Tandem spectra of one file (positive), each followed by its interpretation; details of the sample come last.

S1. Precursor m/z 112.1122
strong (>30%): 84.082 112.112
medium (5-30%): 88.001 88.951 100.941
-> Ion formula C7H14N+; adduct and structure open. Possibly formed in the source. It comes off at 135 s.
Peak assignments: m/z 84.082 C5H10N+; m/z 112.112 C7H14N+ (precursor)

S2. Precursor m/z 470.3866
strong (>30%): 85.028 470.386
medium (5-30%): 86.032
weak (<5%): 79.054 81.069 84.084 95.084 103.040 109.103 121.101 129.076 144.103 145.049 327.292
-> Ion formula C27H52NO5+; adduct and structure open. Class: Fatty Acyls. It comes off at 184 s.
Peak assignments: m/z 81.069 C6H9+; m/z 85.028 C4H5O2+; m/z 95.084 C7H11+; m/z 144.103 C7H14NO2+; m/z 470.386 C27H52NO5+ (precursor)

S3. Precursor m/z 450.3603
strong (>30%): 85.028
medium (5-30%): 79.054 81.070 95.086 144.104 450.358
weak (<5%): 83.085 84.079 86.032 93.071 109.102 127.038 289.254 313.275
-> Ion formula C27H48NO4+; adduct and structure open. Class: Fatty Acyls. It comes off at 185 s.
Peak assignments: m/z 79.054 C6H7+; m/z 81.070 C6H9+; m/z 84.079 C5H10N+; m/z 85.028 C4H5O2+; m/z 93.071 C7H9+; m/z 95.086 C7H11+; m/z 313.275 C19H37O3+; m/z 450.358 C27H48NO4+ (precursor)

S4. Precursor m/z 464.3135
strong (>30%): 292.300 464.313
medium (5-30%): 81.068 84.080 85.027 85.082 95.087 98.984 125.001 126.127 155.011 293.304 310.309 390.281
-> [M+H]+ of C23H46NO6P. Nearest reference: LPE O-18:2; the fit is partial. (ether lysophosphatidylethanolamine). It comes off at 185 s.
Peak assignments: m/z 81.068 C6H9+; m/z 84.080 C5H10N+; m/z 95.087 C7H11+; m/z 98.984 H4O4P+; m/z 292.300 C20H38N+; m/z 310.309 C20H40NO+; m/z 464.313 C23H47NO6P+ (precursor)

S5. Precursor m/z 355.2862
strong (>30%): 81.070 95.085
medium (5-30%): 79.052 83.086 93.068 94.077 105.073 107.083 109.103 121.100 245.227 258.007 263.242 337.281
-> Ion formula C21H39O4+; adduct and structure open. Class: Fatty Acyls. It comes off at 208 s.
Peak assignments: m/z 81.070 C6H9+; m/z 83.086 C6H11+; m/z 93.068 C7H9+; m/z 95.085 C7H11+; m/z 121.100 C9H13+; m/z 245.227 C18H29+

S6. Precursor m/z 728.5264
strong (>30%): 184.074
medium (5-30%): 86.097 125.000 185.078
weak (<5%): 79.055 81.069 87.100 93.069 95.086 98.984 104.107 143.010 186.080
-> Ion C40H75NO8P+, likely [M+H]+ of C40H74NO8P; structure open. Class: Glycerophospholipids. It comes off at 288 s.
Peak assignments: m/z 86.097 C5H12N+

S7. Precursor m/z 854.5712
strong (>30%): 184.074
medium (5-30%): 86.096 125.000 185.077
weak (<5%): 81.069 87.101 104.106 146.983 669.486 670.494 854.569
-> PC 42:10, C50H80NO8P, [M+H]+; phosphatidylcholine by its class-specific fragments. It comes off at 311 s.
Peak assignments: m/z 86.096 C5H12N+; m/z 854.569 C50H81NO8P+ (precursor)

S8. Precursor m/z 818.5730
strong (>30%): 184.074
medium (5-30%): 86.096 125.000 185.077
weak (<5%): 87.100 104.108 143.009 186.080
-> Ion formula C47H81NO8P+; adduct and structure open. Class: Glycerophospholipids. It comes off at 315 s.
Peak assignments: m/z 86.096 C5H12N+

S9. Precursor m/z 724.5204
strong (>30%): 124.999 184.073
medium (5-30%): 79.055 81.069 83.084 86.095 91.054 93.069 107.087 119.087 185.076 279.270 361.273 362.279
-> Ion formula probably C41H75NO7P+. It comes off at 434 s.
Peak assignments: m/z 79.055 C6H7+; m/z 81.069 C6H9+; m/z 83.084 C6H11+; m/z 86.095 C5H12N+; m/z 91.054 C7H7+; m/z 93.069 C7H9+; m/z 107.087 C8H11+; m/z 119.087 C9H11+; m/z 279.270 C19H35O+; m/z 361.273 C23H37O3+

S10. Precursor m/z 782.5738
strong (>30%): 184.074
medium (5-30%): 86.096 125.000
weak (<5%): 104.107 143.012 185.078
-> Ion formula probably C42H82NNaO8P+. Class: Glycerophospholipids. Another ion of the same compound would help confirm this. It comes off at 537 s.
Peak assignments: m/z 86.096 C5H12N+

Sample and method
Organism or sample type: Mus musculus
MS platform: maXis
Run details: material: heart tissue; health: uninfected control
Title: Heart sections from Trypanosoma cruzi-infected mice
